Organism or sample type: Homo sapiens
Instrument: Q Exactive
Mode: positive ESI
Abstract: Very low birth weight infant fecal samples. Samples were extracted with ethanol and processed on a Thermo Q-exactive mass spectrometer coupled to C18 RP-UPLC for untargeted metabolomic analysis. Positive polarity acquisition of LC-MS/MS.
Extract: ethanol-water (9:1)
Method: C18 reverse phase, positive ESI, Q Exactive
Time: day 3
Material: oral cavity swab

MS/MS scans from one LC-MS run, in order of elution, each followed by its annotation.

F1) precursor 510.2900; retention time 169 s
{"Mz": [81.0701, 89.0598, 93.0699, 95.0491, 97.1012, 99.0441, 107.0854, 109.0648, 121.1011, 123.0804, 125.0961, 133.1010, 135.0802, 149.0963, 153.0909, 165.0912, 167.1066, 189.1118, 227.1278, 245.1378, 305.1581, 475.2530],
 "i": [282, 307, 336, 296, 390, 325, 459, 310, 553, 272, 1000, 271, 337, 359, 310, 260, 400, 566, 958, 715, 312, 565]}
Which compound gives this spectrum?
Ion C23H44NO11+, likely [M+NH4]+ of C23H40O11; structure open.
Assigned peaks: 81.0701 C6H9+ | 89.0598 C4H9O2+ | 93.0699 C7H9+ | 95.0491 C6H7O+ | 97.1012 C7H13+ | 99.0441 C5H7O2+ | 107.0854 C8H11+ | 109.0648 C7H9O+ | 121.1011 C9H13+ | 123.0804 C8H11O+ | 125.0961 C8H13O+ | 133.1010 C10H13+ | 135.0802 C9H11O+ | 149.0963 C10H13O+ | 153.0909 C9H13O2+ | 165.0912 C10H13O2+ | 167.1066 C10H15O2+ | 189.1118 C9H17O4+ | 227.1278 C12H19O4+ | 245.1378 C12H21O5+ | 305.1581 C14H25O7+ | 475.2530 C23H39O10+ (H2O + NH3 lost)

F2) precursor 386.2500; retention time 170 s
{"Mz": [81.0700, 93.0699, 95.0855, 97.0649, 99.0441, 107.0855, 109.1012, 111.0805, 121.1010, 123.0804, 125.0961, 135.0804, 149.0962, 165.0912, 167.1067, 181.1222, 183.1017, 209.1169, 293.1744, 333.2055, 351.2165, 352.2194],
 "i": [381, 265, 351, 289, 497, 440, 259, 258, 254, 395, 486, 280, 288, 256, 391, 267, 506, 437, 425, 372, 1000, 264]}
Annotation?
Ion C20H36NO6+, likely [M+NH4]+ of C20H32O6; structure open.
Assigned peaks: 81.0700 C6H9+ | 93.0699 C7H9+ | 95.0855 C7H11+ | 97.0649 C6H9O+ | 99.0441 C5H7O2+ | 107.0855 C8H11+ | 109.1012 C8H13+ | 111.0805 C7H11O+ | 121.1010 C9H13+ | 123.0804 C8H11O+ | 125.0961 C8H13O+ | 135.0804 C9H11O+ | 149.0962 C10H13O+ | 165.0912 C10H13O2+ | 167.1067 C10H15O2+ | 181.1222 C11H17O2+ | 183.1017 C10H15O3+ | 209.1169 C12H17O3+ (C8H19NO3 lost) | 293.1744 C17H25O4+ (C3H11NO2 lost) | 333.2055 C20H29O4+ (2 H2O + NH3 lost) | 351.2165 C20H31O5+ (H2O + NH3 lost)

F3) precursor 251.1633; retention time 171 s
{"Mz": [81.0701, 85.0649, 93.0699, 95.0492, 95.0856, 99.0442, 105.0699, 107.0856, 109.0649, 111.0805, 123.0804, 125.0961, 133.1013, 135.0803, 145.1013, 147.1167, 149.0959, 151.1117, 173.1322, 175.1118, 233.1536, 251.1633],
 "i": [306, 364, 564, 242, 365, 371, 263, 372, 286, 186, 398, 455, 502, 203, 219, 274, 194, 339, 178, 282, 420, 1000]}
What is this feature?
Composition C15H23O3+; not identified further.
Assigned peaks: 81.0701 C6H9+ (C9H14O3 lost) | 85.0649 C5H9O+ (C10H14O2 lost) | 93.0699 C7H9+ (C8H14O3 lost) | 95.0492 C6H7O+ (C9H16O2 lost) | 95.0856 C7H11+ (C8H12O3 lost) | 99.0442 C5H7O2+ (C10H16O lost) | 105.0699 C8H9+ (C7H14O3 lost) | 107.0856 C8H11+ (C7H12O3 lost) | 109.0649 C7H9O+ (C8H14O2 lost) | 111.0805 C7H11O+ (C8H12O2 lost) | 123.0804 C8H11O+ (C7H12O2 lost) | 125.0961 C8H13O+ (C7H10O2 lost) | 133.1013 C10H13+ (C5H10O3 lost) | 135.0803 C9H11O+ (C6H12O2 lost) | 145.1013 C11H13+ (C4H10O3 lost) | 147.1167 C11H15+ (C4H8O3 lost) | 149.0959 C10H13O+ (C5H10O2 lost) | 151.1117 C10H15O+ (C5H8O2 lost) | 173.1322 C13H17+ (C2H6O3 lost) | 175.1118 C12H15O+ (C3H8O2 lost) | 233.1536 C15H21O2+ (H2O lost) | 251.1633 C15H23O3+ precursor

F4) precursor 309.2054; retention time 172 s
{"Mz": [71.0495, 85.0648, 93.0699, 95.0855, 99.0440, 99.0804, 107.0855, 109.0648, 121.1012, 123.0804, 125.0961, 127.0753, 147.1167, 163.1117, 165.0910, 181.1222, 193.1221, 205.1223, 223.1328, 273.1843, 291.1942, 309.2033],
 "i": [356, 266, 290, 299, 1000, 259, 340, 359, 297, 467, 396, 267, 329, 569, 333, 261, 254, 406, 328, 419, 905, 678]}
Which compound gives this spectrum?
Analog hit: FA 18:3;O2 | [M+H-H2O]+ | delta +15.9949 | +O. (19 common, 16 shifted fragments) Ion formula C18H29O4+. The link is tentative.
Assigned peaks: 71.0495 C4H7O+ | 85.0648 C5H9O+ | 93.0699 C7H9+ | 95.0855 C7H11+ | 99.0440 C5H7O2+ | 99.0804 C6H11O+ | 107.0855 C8H11+ | 109.0648 C7H9O+ | 121.1012 C9H13+ (C9H16O4 lost) | 123.0804 C8H11O+ (C10H18O3 lost) | 125.0961 C8H13O+ (C10H16O3 lost) | 127.0753 C7H11O2+ (C11H18O2 lost) | 147.1167 C11H15+ (C7H14O4 lost) | 163.1117 C11H15O+ (C7H14O3 lost) | 165.0910 C10H13O2+ (C8H16O2 lost) | 181.1222 C11H17O2+ (C7H12O2 lost) | 193.1221 C12H17O2+ (C6H12O2 lost) | 205.1223 C13H17O2+ (C5H12O2 lost) | 223.1328 C13H19O3+ (C5H10O lost) | 291.1942 C18H27O3+ (H2O lost) | 309.2033 C18H29O4+ precursor

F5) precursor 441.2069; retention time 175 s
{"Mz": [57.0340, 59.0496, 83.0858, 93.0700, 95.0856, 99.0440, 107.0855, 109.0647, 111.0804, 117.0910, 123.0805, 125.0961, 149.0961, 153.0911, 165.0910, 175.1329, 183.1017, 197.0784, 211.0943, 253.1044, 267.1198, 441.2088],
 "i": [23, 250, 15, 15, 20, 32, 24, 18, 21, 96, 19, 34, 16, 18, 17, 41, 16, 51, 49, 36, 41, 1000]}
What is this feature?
Ion C20H34NaO9+, likely [M+Na]+ of C20H34O9; structure open.
Assigned peaks: 57.0340 C3H5O+ | 59.0496 C3H7O+ | 83.0858 C6H11+ | 93.0700 C7H9+ | 95.0856 C7H11+ | 99.0440 C5H7O2+ | 107.0855 C8H11+ | 109.0647 C7H9O+ | 111.0804 C7H11O+ | 117.0910 C6H13O2+ | 123.0805 C8H11O+ | 125.0961 C8H13O+ | 149.0961 C10H13O+ | 153.0911 C9H13O2+ | 165.0910 C10H13O2+ | 175.1329 C9H19O3+ | 183.1017 C10H15O3+ | 197.0784 C8H14NaO4+ | 211.0943 C9H16NaO4+ | 253.1044 C11H18NaO5+ (C9H16O4 lost) | 267.1198 C12H20NaO5+ (C8H14O4 lost) | 441.2088 C20H34NaO9+ precursor

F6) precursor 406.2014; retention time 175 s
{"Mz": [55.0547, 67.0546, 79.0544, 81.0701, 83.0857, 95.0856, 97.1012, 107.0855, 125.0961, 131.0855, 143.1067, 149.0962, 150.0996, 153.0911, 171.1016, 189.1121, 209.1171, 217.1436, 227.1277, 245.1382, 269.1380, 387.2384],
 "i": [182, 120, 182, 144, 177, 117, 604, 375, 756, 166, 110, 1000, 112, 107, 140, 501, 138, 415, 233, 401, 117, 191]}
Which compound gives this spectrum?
Level 4: C22H29FNO5+.
Assigned peaks: 55.0547 C4H7+ | 67.0546 C5H7+ | 81.0701 C6H9+ | 83.0857 C6H11+ | 95.0856 C7H11+ | 97.1012 C7H13+ | 107.0855 C8H11+ | 125.0961 C8H13O+ | 131.0855 C10H11+ | 143.1067 C8H15O2+ | 149.0962 C10H13O+ | 153.0911 C9H13O2+ | 171.1016 C9H15O3+ | 189.1121 C9H17O4+ | 217.1436 C11H21O4+ (C11H8FNO lost) | 245.1382 C12H21O5+ (C10H8FN lost) | 269.1380 C14H21O5+ (C8H8FN lost)

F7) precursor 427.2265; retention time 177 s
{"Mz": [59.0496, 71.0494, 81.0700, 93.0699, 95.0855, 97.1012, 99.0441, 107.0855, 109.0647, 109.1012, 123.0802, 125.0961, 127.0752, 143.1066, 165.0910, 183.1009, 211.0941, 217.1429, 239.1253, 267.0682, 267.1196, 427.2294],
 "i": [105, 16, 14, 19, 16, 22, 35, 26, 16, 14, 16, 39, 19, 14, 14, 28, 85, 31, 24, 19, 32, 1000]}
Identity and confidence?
Ion C20H36NaO8+, likely [M+Na]+ of C20H36O8; structure open.
Assigned peaks: 59.0496 C3H7O+ | 71.0494 C4H7O+ | 81.0700 C6H9+ | 93.0699 C7H9+ | 95.0855 C7H11+ | 97.1012 C7H13+ | 99.0441 C5H7O2+ | 107.0855 C8H11+ | 109.0647 C7H9O+ | 109.1012 C8H13+ | 123.0802 C8H11O+ | 125.0961 C8H13O+ | 127.0752 C7H11O2+ | 143.1066 C8H15O2+ | 165.0910 C10H13O2+ | 183.1009 C10H15O3+ | 211.0941 C9H16NaO4+ | 217.1429 C11H21O4+ | 239.1253 C11H20NaO4+ (C9H16O4 lost) | 267.1196 C12H20NaO5+ (C8H16O3 lost) | 427.2294 C20H36NaO8+ precursor

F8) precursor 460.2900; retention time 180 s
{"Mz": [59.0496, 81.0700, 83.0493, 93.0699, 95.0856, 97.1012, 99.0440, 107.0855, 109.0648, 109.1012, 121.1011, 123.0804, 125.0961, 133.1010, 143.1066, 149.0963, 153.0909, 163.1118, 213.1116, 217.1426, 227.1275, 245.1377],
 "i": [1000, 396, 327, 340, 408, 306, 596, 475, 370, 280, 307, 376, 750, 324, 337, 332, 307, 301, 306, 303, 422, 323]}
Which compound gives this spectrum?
Ion C23H42NO8+, likely [M+NH4]+ of C23H38O8; structure open.
Assigned peaks: 59.0496 C3H7O+ | 81.0700 C6H9+ | 83.0493 C5H7O+ | 93.0699 C7H9+ | 95.0856 C7H11+ | 97.1012 C7H13+ | 99.0440 C5H7O2+ | 107.0855 C8H11+ | 109.0648 C7H9O+ | 109.1012 C8H13+ | 121.1011 C9H13+ | 123.0804 C8H11O+ | 125.0961 C8H13O+ | 133.1010 C10H13+ | 143.1066 C8H15O2+ | 149.0963 C10H13O+ | 153.0909 C9H13O2+ | 163.1118 C11H15O+ | 213.1116 C11H17O4+ | 217.1426 C11H21O4+ | 227.1275 C12H19O4+ | 245.1377 C12H21O5+
